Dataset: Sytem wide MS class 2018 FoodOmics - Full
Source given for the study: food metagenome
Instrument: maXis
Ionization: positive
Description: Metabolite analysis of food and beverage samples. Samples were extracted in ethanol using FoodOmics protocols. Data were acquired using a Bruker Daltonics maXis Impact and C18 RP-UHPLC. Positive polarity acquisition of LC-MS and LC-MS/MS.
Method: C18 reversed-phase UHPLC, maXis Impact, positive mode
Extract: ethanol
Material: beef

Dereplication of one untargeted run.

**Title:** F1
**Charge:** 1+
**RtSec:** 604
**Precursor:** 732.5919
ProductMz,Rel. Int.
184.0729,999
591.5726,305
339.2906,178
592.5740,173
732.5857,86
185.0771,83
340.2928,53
Ion formula C41H83NO7P+; adduct and structure open. Likely class: Glycerophospholipids.
Annotated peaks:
- m/z 732.5857 C41H83NO7P+ precursor
- m/z 591.5726 C39H75O3+
- m/z 339.2906 C21H39O3+

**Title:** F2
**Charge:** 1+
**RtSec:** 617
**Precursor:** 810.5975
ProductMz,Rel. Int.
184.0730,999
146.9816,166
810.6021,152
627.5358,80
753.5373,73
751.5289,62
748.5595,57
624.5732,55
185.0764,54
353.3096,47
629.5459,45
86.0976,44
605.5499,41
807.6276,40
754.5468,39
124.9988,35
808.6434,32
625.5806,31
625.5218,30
Ion formula C44H86NNaO8P+; adduct and structure open. Likely class: Glycerophospholipids.
Annotated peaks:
- m/z 810.6021 C44H86NNaO8P+ precursor
- m/z 751.5289 C41H77NaO8P+ loss of C3H9N
- m/z 146.9816 C2H5NaO4P+
- m/z 86.0976 C5H12N+

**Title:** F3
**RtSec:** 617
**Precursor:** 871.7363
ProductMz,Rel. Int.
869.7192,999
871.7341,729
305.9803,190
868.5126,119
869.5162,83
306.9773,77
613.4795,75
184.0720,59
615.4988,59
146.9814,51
No annotation.

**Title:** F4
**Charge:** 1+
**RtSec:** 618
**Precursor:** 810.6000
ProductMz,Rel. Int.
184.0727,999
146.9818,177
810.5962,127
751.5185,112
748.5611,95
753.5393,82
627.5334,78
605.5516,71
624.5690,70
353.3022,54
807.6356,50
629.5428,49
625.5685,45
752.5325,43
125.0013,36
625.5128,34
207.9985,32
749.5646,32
Ion formula C44H86NNaO8P+; adduct and structure open. Likely class: Glycerophospholipids.
Annotated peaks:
- m/z 810.5962 C44H86NNaO8P+ precursor
- m/z 753.5393 C41H79NaO8P+ loss of C3H7N
- m/z 748.5611 C42H80NNaO6P+ loss of C2H6O2
- m/z 624.5690 C40H75NNaO2+
- m/z 353.3022 C20H42NaO3+
- m/z 146.9818 C2H5NaO4P+

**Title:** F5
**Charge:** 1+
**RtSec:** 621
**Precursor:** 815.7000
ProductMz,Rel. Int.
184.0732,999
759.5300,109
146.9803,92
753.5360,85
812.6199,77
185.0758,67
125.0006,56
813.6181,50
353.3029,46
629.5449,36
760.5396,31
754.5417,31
Likely formula C47H95N2O6P ([M+H]+, ion C47H96N2O6P+).
Annotated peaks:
- m/z 125.0006 C2H6O4P+

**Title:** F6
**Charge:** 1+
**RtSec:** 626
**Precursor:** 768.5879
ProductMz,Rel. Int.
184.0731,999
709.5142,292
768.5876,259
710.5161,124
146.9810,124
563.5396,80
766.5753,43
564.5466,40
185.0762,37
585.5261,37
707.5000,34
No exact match. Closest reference: PC 36:1 ([M+Na]+ 810.5983), shifted by -42.0106 (-C2H2O). (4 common, 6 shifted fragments) Ion C42H84NNaO7P+, neutral C42H84NO7P. Treat the relationship as a lead only.
Annotated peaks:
- m/z 768.5876 C42H84NNaO7P+ precursor
- m/z 709.5142 C39H75NaO7P+ loss of C3H9N

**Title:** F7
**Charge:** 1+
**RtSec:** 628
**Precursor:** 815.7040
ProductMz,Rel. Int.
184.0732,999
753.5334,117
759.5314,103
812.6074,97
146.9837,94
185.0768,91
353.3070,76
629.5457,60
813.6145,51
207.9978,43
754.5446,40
Likely formula C47H95N2O6P ([M+H]+, ion C47H96N2O6P+).
Annotated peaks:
- m/z 353.3070 C22H41O3+
- m/z 146.9837 C4H4O4P+

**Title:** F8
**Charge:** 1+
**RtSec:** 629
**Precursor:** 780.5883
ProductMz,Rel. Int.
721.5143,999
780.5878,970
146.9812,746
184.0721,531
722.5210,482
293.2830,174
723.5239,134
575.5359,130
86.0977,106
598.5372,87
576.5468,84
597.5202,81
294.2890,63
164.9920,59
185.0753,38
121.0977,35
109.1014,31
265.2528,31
Likely formula C43H84NO7P ([M+Na]+, ion C43H84NNaO7P+). Likely class: Glycerophospholipids.
Annotated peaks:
- m/z 780.5878 C43H84NNaO7P+ precursor
- m/z 721.5143 C40H75NaO7P+ loss of C3H9N
- m/z 293.2830 C18H38NaO+
- m/z 164.9920 C2H7NaO5P+
- m/z 146.9812 C2H5NaO4P+

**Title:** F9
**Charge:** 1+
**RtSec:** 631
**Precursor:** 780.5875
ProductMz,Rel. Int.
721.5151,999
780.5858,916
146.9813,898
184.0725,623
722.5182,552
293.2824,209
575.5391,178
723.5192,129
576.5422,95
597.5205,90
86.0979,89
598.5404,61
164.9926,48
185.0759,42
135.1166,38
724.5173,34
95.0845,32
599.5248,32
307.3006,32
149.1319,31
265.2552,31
Likely formula C43H84NO7P ([M+Na]+, ion C43H84NNaO7P+). Likely class: Glycerophospholipids.
Annotated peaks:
- m/z 780.5858 C43H84NNaO7P+ precursor
- m/z 721.5151 C40H75NaO7P+ loss of C3H9N
- m/z 293.2824 C18H38NaO+
- m/z 164.9926 C2H7NaO5P+
- m/z 146.9813 C2H5NaO4P+

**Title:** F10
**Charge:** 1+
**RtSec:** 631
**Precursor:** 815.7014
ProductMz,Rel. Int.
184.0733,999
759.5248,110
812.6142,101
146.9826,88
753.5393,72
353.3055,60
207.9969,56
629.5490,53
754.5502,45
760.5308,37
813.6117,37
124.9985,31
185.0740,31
Likely formula C47H95N2O6P ([M+H]+, ion C47H96N2O6P+).
Annotated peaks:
- m/z 353.3055 C22H41O3+

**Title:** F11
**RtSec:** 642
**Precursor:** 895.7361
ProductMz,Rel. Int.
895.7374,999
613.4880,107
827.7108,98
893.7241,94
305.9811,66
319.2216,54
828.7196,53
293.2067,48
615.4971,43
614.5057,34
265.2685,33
Unknown.

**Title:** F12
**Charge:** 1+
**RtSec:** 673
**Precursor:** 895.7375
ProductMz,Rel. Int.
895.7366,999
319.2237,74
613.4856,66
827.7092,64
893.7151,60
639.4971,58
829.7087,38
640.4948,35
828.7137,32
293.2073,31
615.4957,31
Ion formula probably C55H100NaO7+.
Annotated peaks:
- m/z 895.7366 C55H100NaO7+ precursor
- m/z 827.7092 C51H96NaO6+ loss of C4H4O
- m/z 639.4971 C39H68NaO5+
- m/z 615.4957 C37H68NaO5+
- m/z 613.4856 C39H65O5+
- m/z 319.2237 C18H32NaO3+

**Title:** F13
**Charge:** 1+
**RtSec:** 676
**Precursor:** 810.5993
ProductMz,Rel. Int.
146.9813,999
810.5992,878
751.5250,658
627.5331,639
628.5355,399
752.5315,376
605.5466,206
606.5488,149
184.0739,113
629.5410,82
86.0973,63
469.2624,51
Ion formula C44H86NNaO8P+; adduct and structure open. Likely class: Glycerophospholipids.
Annotated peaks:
- m/z 810.5992 C44H86NNaO8P+ precursor
- m/z 751.5250 C41H77NaO8P+ loss of C3H9N
- m/z 627.5331 C39H72NaO4+
- m/z 606.5488 C38H72NO4+
- m/z 146.9813 C2H5NaO4P+
- m/z 86.0973 C5H12N+

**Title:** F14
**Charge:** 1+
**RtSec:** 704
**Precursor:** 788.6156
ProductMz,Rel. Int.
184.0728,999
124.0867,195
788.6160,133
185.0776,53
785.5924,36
Lipid: PC 36:1 (C44H86NO8P, [M+H]+).

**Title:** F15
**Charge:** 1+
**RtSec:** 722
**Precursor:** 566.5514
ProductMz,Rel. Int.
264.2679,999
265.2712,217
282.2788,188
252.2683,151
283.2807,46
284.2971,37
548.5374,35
Cer 18:1;O2/18:0, C36H71NO3, [M+H]+; ceramide by its class-specific fragments.
Annotated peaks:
- m/z 282.2788 C18H36NO+
- m/z 252.2683 C17H34N+

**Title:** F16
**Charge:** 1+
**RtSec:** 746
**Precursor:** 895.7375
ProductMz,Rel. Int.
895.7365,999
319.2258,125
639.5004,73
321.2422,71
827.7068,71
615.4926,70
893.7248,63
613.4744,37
Ion formula probably C55H100NaO7+.
Annotated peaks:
- m/z 895.7365 C55H100NaO7+ precursor
- m/z 639.5004 C39H68NaO5+
- m/z 319.2258 C18H32NaO3+

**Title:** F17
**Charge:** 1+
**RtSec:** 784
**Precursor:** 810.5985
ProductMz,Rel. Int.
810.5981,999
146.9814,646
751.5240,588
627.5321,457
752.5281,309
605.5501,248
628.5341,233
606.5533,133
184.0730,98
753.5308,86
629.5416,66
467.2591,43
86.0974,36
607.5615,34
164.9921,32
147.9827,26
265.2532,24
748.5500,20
Ion formula C44H86NNaO8P+; adduct and structure open. Likely class: Glycerophospholipids.
Annotated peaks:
- m/z 810.5981 C44H86NNaO8P+ precursor
- m/z 751.5240 C41H77NaO8P+ loss of C3H9N
- m/z 627.5321 C39H72NaO4+
- m/z 164.9921 C2H7NaO5P+
- m/z 146.9814 C2H5NaO4P+
- m/z 86.0974 C5H12N+

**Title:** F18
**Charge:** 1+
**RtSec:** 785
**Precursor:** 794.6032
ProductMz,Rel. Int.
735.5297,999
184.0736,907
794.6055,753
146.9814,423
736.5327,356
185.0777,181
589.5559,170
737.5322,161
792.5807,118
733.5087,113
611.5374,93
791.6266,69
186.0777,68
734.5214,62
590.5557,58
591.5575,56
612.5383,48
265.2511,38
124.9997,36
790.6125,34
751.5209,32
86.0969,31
Best formula C44H86NO7P as [M+Na]+; not identified further.
Annotated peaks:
- m/z 794.6055 C44H86NNaO7P+ precursor
- m/z 735.5297 C41H77NaO7P+ loss of C3H9N
- m/z 611.5374 C39H72NaO3+
- m/z 146.9814 C2H5NaO4P+

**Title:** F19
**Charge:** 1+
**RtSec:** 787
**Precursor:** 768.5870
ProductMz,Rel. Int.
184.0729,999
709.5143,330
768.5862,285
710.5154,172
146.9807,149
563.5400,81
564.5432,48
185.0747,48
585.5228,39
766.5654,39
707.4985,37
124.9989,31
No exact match. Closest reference: PC 36:1 ([M+Na]+ 810.5983), shifted by -42.0106 (-C2H2O). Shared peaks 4, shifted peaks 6. So [M+Na]+ of C42H84NO7P. Treat the relationship as a lead only.
Annotated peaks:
- m/z 768.5862 C42H84NNaO7P+ precursor
- m/z 709.5143 C39H75NaO7P+ loss of C3H9N

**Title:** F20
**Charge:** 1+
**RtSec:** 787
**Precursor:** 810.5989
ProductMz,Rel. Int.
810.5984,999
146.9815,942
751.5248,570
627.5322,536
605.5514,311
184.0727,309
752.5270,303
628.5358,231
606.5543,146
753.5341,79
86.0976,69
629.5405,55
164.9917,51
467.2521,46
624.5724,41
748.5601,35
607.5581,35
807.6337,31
Ion formula C44H86NNaO8P+; adduct and structure open. Likely class: Glycerophospholipids.
Annotated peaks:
- m/z 810.5984 C44H86NNaO8P+ precursor
- m/z 751.5248 C41H77NaO8P+ loss of C3H9N
- m/z 627.5322 C39H72NaO4+
- m/z 146.9815 C2H5NaO4P+
- m/z 86.0976 C5H12N+

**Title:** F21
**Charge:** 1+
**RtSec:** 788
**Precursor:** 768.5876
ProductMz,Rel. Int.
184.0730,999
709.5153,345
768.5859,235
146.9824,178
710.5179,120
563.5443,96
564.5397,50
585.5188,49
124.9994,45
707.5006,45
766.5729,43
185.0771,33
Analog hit: PC 36:1 | [M+Na]+ | delta -42.0106 | -C2H2O. (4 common, 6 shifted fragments) So [M+Na]+ of C42H84NO7P. The link is tentative.
Annotated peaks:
- m/z 768.5859 C42H84NNaO7P+ precursor
- m/z 709.5153 C39H75NaO7P+ loss of C3H9N
- m/z 146.9824 C2H5NaO4P+
